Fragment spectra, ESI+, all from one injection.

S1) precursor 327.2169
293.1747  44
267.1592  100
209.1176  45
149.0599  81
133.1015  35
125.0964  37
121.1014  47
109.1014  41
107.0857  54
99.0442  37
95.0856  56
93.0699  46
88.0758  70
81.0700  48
Likely formula C18H30O5 ([M+H]+, ion C18H31O5+). Confidence 0.92. RT = 233 s.
Peak assignments: 81.0700: C6H9+; 93.0699: C7H9+; 95.0856: C7H11+; 99.0442: C5H7O2+; 107.0857: C8H11+; 109.1014: C8H13+; 121.1014: C9H13+; 125.0964: C8H13O+; 133.1015: C10H13+; 149.0599: C9H9O2+; 209.1176: C12H17O3+; 267.1592: C15H23O4+ (C3H8O lost); 293.1747: C17H25O4+ (CH6O lost)

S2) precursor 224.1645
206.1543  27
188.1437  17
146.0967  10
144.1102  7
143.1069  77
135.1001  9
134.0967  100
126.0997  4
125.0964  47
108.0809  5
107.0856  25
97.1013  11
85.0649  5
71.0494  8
The ion is C13H22NO2+. Confidence 1.00. RT = 230 s.
Peak assignments: 71.0494: C4H7O+; 85.0649: C5H9O+; 97.1013: C7H13+; 107.0856: C8H11+; 108.0809: C7H10N+; 125.0964: C8H13O+ (C5H9NO lost); 134.0967: C9H12N+ (C4H10O2 lost); 143.1069: C8H15O2+ (C5H7N lost); 146.0967: C10H12N+ (C3H10O2 lost); 188.1437: C13H18N+ (2 H2O lost); 206.1543: C13H20NO+ (H2O lost)

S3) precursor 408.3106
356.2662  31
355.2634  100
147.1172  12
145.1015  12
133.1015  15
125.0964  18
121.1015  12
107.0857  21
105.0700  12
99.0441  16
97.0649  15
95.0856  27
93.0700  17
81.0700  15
Likely formula C24H38O4 ([M+NH4]+, ion C24H42NO4+). Confidence 1.00. RT = 233 s.
Candidates for C24H38O4 [M+NH4]+, with the chance of each: Apocholic acid, CC(CCC(=O)O)C1CCC2=C3CCC4CC(O)CCC4(C)C3CC(O)C21C: 0.35; 7alpha-hydroxy-3-oxo-5beta-cholan-24-oate, CC(CCC(=O)O)C1CCC2C3C(O)CC4CC(=O)CCC4(C)C3CCC12C: 0.15; CC(CCC(=O)O)C1CCC2C(=CC=C3CC(O)CC(O)C3C)CCCC21C: 0.09; 3beta,6beta-Dihydroxychol-4-en-24-oic Acid, CC(CCC(=O)O)C1CCC2C3CC(O)C4=CC(O)CCC4(C)C3CCC12C: 0.07; not listed: 0.34
Peak assignments: 81.0700: C6H9+; 93.0700: C7H9+; 95.0856: C7H11+; 97.0649: C6H9O+; 99.0441: C5H7O2+; 105.0700: C8H9+; 107.0857: C8H11+; 121.1015: C9H13+; 125.0964: C8H13O+; 133.1015: C10H13+; 145.1015: C11H13+; 147.1172: C11H15+; 355.2634: C24H35O2+ (2 H2O + NH3 lost)

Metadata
Source: Homo sapiens
Acquired on: Q Exactive
Study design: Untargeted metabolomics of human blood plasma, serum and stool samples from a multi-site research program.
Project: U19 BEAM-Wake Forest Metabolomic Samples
